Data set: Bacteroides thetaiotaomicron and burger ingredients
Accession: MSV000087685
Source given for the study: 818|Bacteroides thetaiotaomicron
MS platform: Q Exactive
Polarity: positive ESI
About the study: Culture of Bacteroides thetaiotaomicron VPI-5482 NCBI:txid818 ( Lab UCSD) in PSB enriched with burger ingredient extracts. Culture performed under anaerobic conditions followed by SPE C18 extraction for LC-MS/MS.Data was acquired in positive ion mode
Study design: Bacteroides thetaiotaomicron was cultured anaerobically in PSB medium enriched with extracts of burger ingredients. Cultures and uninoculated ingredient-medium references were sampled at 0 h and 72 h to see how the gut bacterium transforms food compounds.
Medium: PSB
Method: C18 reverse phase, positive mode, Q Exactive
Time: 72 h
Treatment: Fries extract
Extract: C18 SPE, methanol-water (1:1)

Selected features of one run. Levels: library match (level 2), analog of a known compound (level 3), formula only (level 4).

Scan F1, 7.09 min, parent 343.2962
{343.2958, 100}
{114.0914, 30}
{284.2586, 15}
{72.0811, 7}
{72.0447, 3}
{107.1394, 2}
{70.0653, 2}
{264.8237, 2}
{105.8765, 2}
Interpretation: Composition C19H39N2O3+; not identified further. Confidence 0.99.
Peaks:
70.0653 C4H8N+
72.0447 C3H6NO+
72.0811 C4H10N+
114.0914 C6H12NO+
284.2586 C17H34NO2+ (C2H5NO lost)
343.2958 C19H39N2O3+ (precursor)

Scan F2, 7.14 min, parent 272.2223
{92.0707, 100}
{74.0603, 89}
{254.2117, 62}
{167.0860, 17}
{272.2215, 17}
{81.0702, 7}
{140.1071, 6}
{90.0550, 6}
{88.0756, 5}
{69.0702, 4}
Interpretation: Composition C15H30NO3+; not identified further. Confidence 1.00.
Peaks:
69.0702 C5H9+
74.0603 C3H8NO+
81.0702 C6H9+
88.0756 C4H10NO+
90.0550 C3H8NO2+
92.0707 C3H10NO2+
140.1071 C8H14NO+
254.2117 C15H28NO2+ (H2O lost)
272.2215 C15H30NO3+ (precursor)

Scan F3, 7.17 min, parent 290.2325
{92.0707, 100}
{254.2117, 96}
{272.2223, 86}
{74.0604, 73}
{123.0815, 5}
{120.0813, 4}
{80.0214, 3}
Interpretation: Ion C15H32NO4+, likely [M+H]+ of C15H31NO4; structure open. Confidence 0.96.
Peaks:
74.0604 C3H8NO+
92.0707 C3H10NO2+
123.0815 C8H11O+
254.2117 C15H28NO2+ (2 H2O lost)
272.2223 C15H30NO3+ (H2O lost)

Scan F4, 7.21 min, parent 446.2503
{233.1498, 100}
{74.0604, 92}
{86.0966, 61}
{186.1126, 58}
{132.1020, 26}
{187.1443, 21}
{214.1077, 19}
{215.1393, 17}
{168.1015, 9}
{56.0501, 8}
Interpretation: Ion C20H36N3O8+, likely [M+H]+ of C20H35N3O8; structure open. Likely class: Carboxylic acids and derivatives. Confidence 0.99.
Chance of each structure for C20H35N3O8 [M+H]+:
CCC(C)C(NC(=O)C(NC(=O)C(NC(=O)CCC(=O)O)C(C)CC)C(C)O)C(=O)O (in silico) (17%)
not listed (83%)
Peaks:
56.0501 C3H6N+
74.0604 C3H8NO+
86.0966 C5H12N+
132.1020 C6H14NO2+
168.1015 C9H14NO2+
186.1126 C9H16NO3+
187.1443 C9H19N2O2+
214.1077 C10H16NO4+
215.1393 C10H19N2O3+
233.1498 C10H21N2O4+

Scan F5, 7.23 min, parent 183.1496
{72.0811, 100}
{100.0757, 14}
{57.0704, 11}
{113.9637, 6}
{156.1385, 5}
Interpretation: Composition C10H19N2O+; not identified further. Confidence 1.00.
Peaks:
57.0704 C4H9+
72.0811 C4H10N+
100.0757 C5H10NO+ (C5H9N lost)
156.1385 C9H18NO+ (HCN lost)

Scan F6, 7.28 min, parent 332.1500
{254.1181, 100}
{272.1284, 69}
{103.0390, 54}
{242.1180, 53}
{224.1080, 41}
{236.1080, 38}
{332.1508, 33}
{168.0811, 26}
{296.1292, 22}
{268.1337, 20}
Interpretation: Ion C18H22NO5+, likely [M+H]+ of C18H21NO5; structure open. Confidence 0.90.
Peaks:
103.0390 C4H7O3+
168.0811 C12H10N+
224.1080 C15H14NO+
236.1080 C16H14NO+ (C2H8O4 lost)
242.1180 C15H16NO2+ (C3H6O3 lost)
254.1181 C16H16NO2+ (C2H6O3 lost)
268.1337 C17H18NO2+ (CH2O2 + H2O lost)
272.1284 C16H18NO3+ (C2H4O2 lost)
296.1292 C18H18NO3+ (2 H2O lost)
332.1508 C18H22NO5+ (precursor)

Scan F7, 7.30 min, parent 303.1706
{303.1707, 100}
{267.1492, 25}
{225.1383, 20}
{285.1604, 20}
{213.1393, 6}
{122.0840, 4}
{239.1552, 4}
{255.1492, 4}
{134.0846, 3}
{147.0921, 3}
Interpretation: Ion C17H23N2O3+, likely [M+H]+ of C17H22N2O3; structure open. Confidence 0.98.
Peaks:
122.0840 C7H10N2+•
134.0846 C8H10N2+•
147.0921 C9H11N2+
213.1393 C14H17N2+ (C3H6O3 lost)
225.1383 C15H17N2+ (C2H6O3 lost)
239.1552 C16H19N2+ (CH2O2 + H2O lost)
255.1492 C16H19N2O+ (CH4O2 lost)
267.1492 C17H19N2O+ (2 H2O lost)
285.1604 C17H21N2O2+ (H2O lost)
303.1707 C17H23N2O3+ (precursor)

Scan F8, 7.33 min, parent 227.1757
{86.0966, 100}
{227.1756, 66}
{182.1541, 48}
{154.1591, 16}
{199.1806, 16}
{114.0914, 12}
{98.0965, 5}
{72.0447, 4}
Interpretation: Composition C12H23N2O2+; not identified further. Likely class: Carboxylic acids and derivatives. Confidence 1.00.
Peaks:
72.0447 C3H6NO+
86.0966 C5H12N+
98.0965 C6H12N+
114.0914 C6H12NO+
154.1591 C10H20N+ (C2H3NO2 lost)
182.1541 C11H20NO+ (CH3NO lost)
199.1806 C11H23N2O+ (CO lost)
227.1756 C12H23N2O2+ (precursor)

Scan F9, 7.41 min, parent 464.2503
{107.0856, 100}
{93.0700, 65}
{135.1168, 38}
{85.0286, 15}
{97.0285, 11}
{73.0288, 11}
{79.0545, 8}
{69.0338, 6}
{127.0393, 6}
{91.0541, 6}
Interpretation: [M+NH4]+ of C21H34O10: CC1(C)C2CC=C(COC3OC(COC4OCC(O)(CO)C4O)C(O)C(O)C3O)C1C2, or an isomer much like it. Likely class: Prenol lipids. Confidence 0.96.
Chance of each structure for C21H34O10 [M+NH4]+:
CC1(C)C2CC=C(COC3OC(COC4OC(CO)C(O)C4O)C(O)C(O)C3O)C1C2 (9%)
CC1(C)C2CC=C(COC3OC(COC4OCC(O)(CO)C4O)C(O)C(O)C3O)C1C2 (9%)
CC1(C)C2C=C(COC3OC(COC4OCC(O)(CO)C4O)C(O)C(O)C3O)CC1C2 (8%)
CC1(C)C2CC=C(COC3OC(COC4OCC(O)C(O)C4O)C(O)C(O)C3O)C1C2 (5%)
not listed (69%)
Peaks:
69.0338 C4H5O+
73.0288 C3H5O2+
79.0545 C6H7+
85.0286 C4H5O2+
91.0541 C7H7+
93.0700 C7H9+
97.0285 C5H5O2+
107.0856 C8H11+
127.0393 C6H7O3+
135.1168 C10H15+

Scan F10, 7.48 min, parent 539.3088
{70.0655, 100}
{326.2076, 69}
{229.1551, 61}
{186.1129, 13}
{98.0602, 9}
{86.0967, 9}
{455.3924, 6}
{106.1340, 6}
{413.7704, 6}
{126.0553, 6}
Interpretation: Ion C26H43N4O8+, likely [M+H]+ of C26H42N4O8; structure open. Likely class: Polypeptides. Confidence 0.99.
Peaks:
70.0655 C4H8N+
86.0967 C5H12N+
98.0602 C5H8NO+
126.0553 C6H8NO2+
186.1129 C9H16NO3+
229.1551 C11H21N2O3+
326.2076 C16H28N3O4+

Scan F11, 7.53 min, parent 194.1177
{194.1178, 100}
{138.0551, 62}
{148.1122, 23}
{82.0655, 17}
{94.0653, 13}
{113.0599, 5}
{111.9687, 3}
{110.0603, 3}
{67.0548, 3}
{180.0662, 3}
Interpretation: Ion C11H16NO2+, likely [M+H]+ of C11H15NO2; structure open. Confidence 0.95.
Peaks:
67.0548 C5H7+
82.0655 C5H8N+
94.0653 C6H8N+
110.0603 C6H8NO+ (C5H8O lost)
113.0599 C6H9O2+ (C5H7N lost)
138.0551 C7H8NO2+ (C4H8 lost)
148.1122 C10H14N+ (CH2O2 lost)
194.1178 C11H16NO2+ (precursor)

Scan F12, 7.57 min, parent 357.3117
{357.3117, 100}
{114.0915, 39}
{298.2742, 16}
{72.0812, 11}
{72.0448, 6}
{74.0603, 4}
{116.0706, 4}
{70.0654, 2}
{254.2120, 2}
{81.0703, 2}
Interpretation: Composition C20H41N2O3+; not identified further. Confidence 0.99.
Chance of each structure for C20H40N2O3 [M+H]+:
CC(=O)NCCCCNCCCCCCCCCCCCCC(=O)O (in silico) (13%)
not listed (87%)
Peaks:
70.0654 C4H8N+
72.0448 C3H6NO+
72.0812 C4H10N+
74.0603 C3H8NO+
114.0915 C6H12NO+
116.0706 C5H10NO2+
254.2120 C15H28NO2+
298.2742 C18H36NO2+ (C2H5NO lost)
357.3117 C20H41N2O3+ (precursor)

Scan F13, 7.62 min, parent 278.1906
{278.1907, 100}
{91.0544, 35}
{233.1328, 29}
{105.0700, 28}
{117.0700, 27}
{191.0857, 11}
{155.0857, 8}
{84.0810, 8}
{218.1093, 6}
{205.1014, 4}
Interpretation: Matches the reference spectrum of Amitriptyline. Formula C20H23N, ion [M+H]+, structure CN(C)CCC=C1c2ccccc2CCc2ccccc21. (Benzenoids > Dibenzocycloheptenes).
Peaks:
84.0810 C5H10N+
91.0544 C7H7+ benzyl/tropylium
105.0700 C8H9+
117.0700 C9H9+
155.0857 C12H11+
191.0857 C15H11+ (C5H13N lost)
205.1014 C16H13+ from *C=C1c2ccccc2CCc2ccccc21
218.1093 C17H14+•
233.1328 C18H17+ (C2H7N lost)
278.1907 C20H24N+ (precursor)

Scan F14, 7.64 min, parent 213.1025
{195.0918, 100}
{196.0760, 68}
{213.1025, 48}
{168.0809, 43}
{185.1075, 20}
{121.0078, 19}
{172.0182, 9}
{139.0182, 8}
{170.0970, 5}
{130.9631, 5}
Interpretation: Ion C13H13N2O+, likely [M+H]+ of C13H12N2O; structure open. Confidence 0.84.
Chance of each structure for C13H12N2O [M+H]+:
2-(1H-indol-3-yl)-2,3-dihydro-1H-pyridin-4-one, O=C1C=CNC(c2c[nH]c3ccccc23)C1 (6%)
1-(4,9-dihydro-3H-pyrido[3,4-b]indol-1-yl)ethanone, CC(=O)C1=NCCc2c1[nH]c1ccccc21 (4%)
not listed (90%)
Peaks:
168.0809 C12H10N+ (CH3NO lost)
170.0970 C12H12N+ (HNCO lost)
185.1075 C12H13N2+ (CO lost)
195.0918 C13H11N2+ (H2O lost)
196.0760 C13H10NO+ (NH3 lost)
213.1025 C13H13N2O+ (precursor)

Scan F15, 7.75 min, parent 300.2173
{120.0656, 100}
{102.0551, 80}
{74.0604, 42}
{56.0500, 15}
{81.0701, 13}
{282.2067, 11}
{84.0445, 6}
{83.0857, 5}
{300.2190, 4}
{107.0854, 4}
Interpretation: Ion C16H30NO4+, likely [M+H]+ of C16H29NO4; structure open. Likely class: Carboxylic acids and derivatives. Confidence 0.95.
Peaks:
56.0500 C3H6N+
74.0604 C3H8NO+
81.0701 C6H9+
83.0857 C6H11+
84.0445 C4H6NO+
102.0551 C4H8NO2+
120.0656 C4H10NO3+
282.2067 C16H28NO3+ (H2O lost)
300.2190 C16H30NO4+ (precursor)

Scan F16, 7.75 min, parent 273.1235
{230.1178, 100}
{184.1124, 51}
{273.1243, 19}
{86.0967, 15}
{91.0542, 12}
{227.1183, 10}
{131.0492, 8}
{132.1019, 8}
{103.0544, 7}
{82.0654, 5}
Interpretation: Ion C15H17N2O3+, likely [M+H]+ of C15H16N2O3; structure open. Confidence 1.00.
Peaks:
82.0654 C5H8N+
86.0967 C5H12N+
91.0542 C7H7+
103.0544 C8H7+
131.0492 C9H7O+
184.1124 C13H14N+ (C2H3NO3 lost)
227.1183 C14H15N2O+ (CH2O2 lost)
230.1178 C14H16NO2+ (HNCO lost)
273.1243 C15H17N2O3+ (precursor)

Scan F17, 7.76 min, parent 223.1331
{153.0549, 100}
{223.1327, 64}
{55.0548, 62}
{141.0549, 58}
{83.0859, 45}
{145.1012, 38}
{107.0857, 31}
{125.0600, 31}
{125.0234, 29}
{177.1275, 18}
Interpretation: Composition C13H19O3+; not identified further. Confidence 0.99.
Peaks:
55.0548 C4H7+
83.0859 C6H11+
107.0857 C8H11+
125.0234 C6H5O3+ (C7H14 lost)
125.0600 C7H9O2+ (C6H10O lost)
141.0549 C7H9O3+ (C6H10 lost)
145.1012 C11H13+ (C2H6O3 lost)
153.0549 C8H9O3+ (C5H10 lost)
177.1275 C12H17O+ (CH2O2 lost)
223.1327 C13H19O3+ (precursor)

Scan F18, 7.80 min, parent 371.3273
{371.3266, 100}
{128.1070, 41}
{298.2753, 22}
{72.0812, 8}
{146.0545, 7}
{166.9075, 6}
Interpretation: Composition C21H43N2O3+; not identified further. Confidence 0.95.
Peaks:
72.0812 C4H10N+
128.1070 C7H14NO+
298.2753 C18H36NO2+ (C3H7NO lost)
371.3266 C21H43N2O3+ (precursor)

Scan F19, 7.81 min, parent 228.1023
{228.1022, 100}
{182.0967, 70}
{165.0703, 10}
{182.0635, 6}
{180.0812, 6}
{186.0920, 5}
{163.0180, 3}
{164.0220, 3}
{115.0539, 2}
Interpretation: Composition C14H14NO2+; not identified further. Confidence 1.00.
Peaks:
165.0703 C13H9+ (CH5NO2 lost)
180.0812 C13H10N+ (CH4O2 lost)
182.0967 C13H12N+ (CH2O2 lost)
186.0920 C12H12NO+ (C2H2O lost)
228.1022 C14H14NO2+ (precursor)

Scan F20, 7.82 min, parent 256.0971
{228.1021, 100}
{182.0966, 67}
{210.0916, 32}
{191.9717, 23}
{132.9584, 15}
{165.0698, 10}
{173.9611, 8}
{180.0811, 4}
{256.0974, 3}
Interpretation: Composition C15H14NO3+; not identified further. Confidence 0.99.
Chance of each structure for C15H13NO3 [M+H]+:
O=Cc1ccc2n1C(Cc1ccccc1)C(=O)OC2 (38%)
not listed (62%)
Peaks:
165.0698 C13H9+ (C2H5NO3 lost)
180.0811 C13H10N+ (C2H4O3 lost)
182.0966 C13H12N+ (C2H2O3 lost)
210.0916 C14H12NO+ (CH2O2 lost)
228.1021 C14H14NO2+ (CO lost)
256.0974 C15H14NO3+ (precursor)

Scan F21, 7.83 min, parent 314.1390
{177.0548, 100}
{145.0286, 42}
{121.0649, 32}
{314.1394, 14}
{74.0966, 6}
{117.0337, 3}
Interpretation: Neutral formula C18H19NO4 ([M+H]+); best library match feruloyltyramine, SMILES C(=CC(=O)NCCc1ccc(O)cc1)c1ccc(O)c(OC)c1. Stereochemistry is not determined. (Phenols).
Peaks:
117.0337 C8H5O+
121.0649 C8H9O+ from *CCc1ccc(O)cc1
145.0286 C9H5O2+
177.0548 C10H9O3+ feruloyl acylium
314.1394 C18H20NO4+ (precursor)

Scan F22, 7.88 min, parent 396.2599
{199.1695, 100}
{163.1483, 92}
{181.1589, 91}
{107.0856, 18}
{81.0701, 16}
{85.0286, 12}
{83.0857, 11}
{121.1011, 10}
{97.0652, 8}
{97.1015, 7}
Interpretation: Ion C18H38NO8+, likely [M+NH4]+ of C18H34O8; structure open. Likely class: Fatty Acyls. Confidence 0.99.
Peaks:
81.0701 C6H9+
83.0857 C6H11+
85.0286 C4H5O2+
97.0652 C6H9O+
97.1015 C7H13+
107.0856 C8H11+
121.1011 C9H13+
163.1483 C12H19+
181.1589 C12H21O+
199.1695 C12H23O2+

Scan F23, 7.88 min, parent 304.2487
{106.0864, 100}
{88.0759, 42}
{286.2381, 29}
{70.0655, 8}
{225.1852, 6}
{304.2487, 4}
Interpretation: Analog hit: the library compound | O=C(CCCCCCCCCO)N(CCO)CCO | [M+H]+ | delta +28.0313 | +C2H4. So [M+H]+ of C16H33NO4. Suggests C2H4 more (chain two carbons longer, or two methyls). The scaffold is a hypothesis.
Peaks:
70.0655 C4H8N+
88.0759 C4H10NO+
106.0864 C4H12NO2+
286.2381 C16H32NO3+ (H2O lost)
304.2487 C16H34NO4+ (precursor)

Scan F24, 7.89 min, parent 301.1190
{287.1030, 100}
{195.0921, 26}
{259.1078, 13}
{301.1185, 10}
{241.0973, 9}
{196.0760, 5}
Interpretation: Ion C16H17N2O4+, likely [M+H]+ of C16H16N2O4; structure open. Confidence 0.98.
Chance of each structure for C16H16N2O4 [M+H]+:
COC(=O)c1ccc(NC(Cc2ccccc2)C(=O)O)cn1 (in silico) (16%)
not listed (84%)
Peaks:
195.0921 C13H11N2+
196.0760 C13H10NO+
241.0973 C14H13N2O2+ (C2H4O2 lost)
259.1078 C14H15N2O3+ (C2H2O lost)
287.1030 C15H15N2O4+ (CH2 lost)
301.1185 C16H17N2O4+ (precursor)

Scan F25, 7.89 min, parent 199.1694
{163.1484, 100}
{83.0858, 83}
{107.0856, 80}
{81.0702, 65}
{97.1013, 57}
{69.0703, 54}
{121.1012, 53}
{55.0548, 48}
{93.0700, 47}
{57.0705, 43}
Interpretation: Composition C12H23O2+; not identified further. Confidence 1.00. Co-elutes with F22, which gives this ion as a fragment: possibly formed in the source.
Peaks:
55.0548 C4H7+
57.0705 C4H9+
69.0703 C5H9+
81.0702 C6H9+
83.0858 C6H11+
93.0700 C7H9+
97.1013 C7H13+
107.0856 C8H11+ (C4H12O2 lost)
121.1012 C9H13+ (C3H10O2 lost)
163.1484 C12H19+ (2 H2O lost)

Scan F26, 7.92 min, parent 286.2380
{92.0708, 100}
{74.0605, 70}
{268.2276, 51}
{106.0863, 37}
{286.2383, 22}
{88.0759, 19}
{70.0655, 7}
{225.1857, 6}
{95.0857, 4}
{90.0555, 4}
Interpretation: Composition C16H32NO3+; not identified further. Confidence 0.99. May be an in-source fragment of F23.
Peaks:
70.0655 C4H8N+
74.0605 C3H8NO+
88.0759 C4H10NO+
90.0555 C3H8NO2+
92.0708 C3H10NO2+
95.0857 C7H11+
106.0863 C4H12NO2+
225.1857 C14H25O2+ (C2H7NO lost)
268.2276 C16H30NO2+ (H2O lost)
286.2383 C16H32NO3+ (precursor)

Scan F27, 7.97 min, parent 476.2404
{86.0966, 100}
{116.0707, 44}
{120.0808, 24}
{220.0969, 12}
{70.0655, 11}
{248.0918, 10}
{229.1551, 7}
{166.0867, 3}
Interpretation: Composition C24H34N3O7+; not identified further. Likely class: Carboxylic acids and derivatives. Confidence 1.00.
Peaks:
70.0655 C4H8N+
86.0966 C5H12N+
116.0707 C5H10NO2+
120.0808 C8H10N+
220.0969 C12H14NO3+
229.1551 C11H21N2O3+
248.0918 C13H14NO4+

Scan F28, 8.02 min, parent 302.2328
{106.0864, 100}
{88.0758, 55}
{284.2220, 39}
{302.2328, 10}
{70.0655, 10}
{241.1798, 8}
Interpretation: Ion C16H32NO4+, likely [M+H]+ of C16H31NO4; structure open. Likely class: Fatty Acyls. Confidence 0.99.
Peaks:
70.0655 C4H8N+
88.0758 C4H10NO+
106.0864 C4H12NO2+
241.1798 C14H25O3+ (C2H7NO lost)
284.2220 C16H30NO3+ (H2O lost)
302.2328 C16H32NO4+ (precursor)

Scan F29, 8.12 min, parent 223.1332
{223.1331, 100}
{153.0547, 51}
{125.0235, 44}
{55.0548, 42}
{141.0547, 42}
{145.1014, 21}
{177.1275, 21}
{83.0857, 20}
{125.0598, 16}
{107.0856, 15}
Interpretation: Composition C13H19O3+; not identified further. Confidence 0.99.
Peaks:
55.0548 C4H7+
83.0857 C6H11+
107.0856 C8H11+
125.0235 C6H5O3+ (C7H14 lost)
125.0598 C7H9O2+ (C6H10O lost)
141.0547 C7H9O3+ (C6H10 lost)
145.1014 C11H13+ (C2H6O3 lost)
153.0547 C8H9O3+ (C5H10 lost)
177.1275 C12H17O+ (CH2O2 lost)
223.1331 C13H19O3+ (precursor)

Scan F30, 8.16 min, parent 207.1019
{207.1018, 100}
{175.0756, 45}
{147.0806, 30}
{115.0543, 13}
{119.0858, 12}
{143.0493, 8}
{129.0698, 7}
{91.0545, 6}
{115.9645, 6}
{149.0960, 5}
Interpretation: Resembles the [M+H-H2O]+ spectrum of Sinapyl alcohol (COc1cc(C=CCO)cc(OC)c1O, m/z 193.0859); the precursor differs by +CH2. Ion formula C12H15O3+. Treat the relationship as a lead only.
Peaks:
91.0545 C7H7+
115.0543 C9H7+ (C3H8O3 lost)
119.0858 C9H11+ (C3H4O3 lost)
129.0698 C10H9+ (C2H6O3 lost)
143.0493 C10H7O+ (C2H8O2 lost)
147.0806 C10H11O+ (C2H4O2 lost)
175.0756 C11H11O2+ (CH4O lost)
207.1018 C12H15O3+ (precursor)
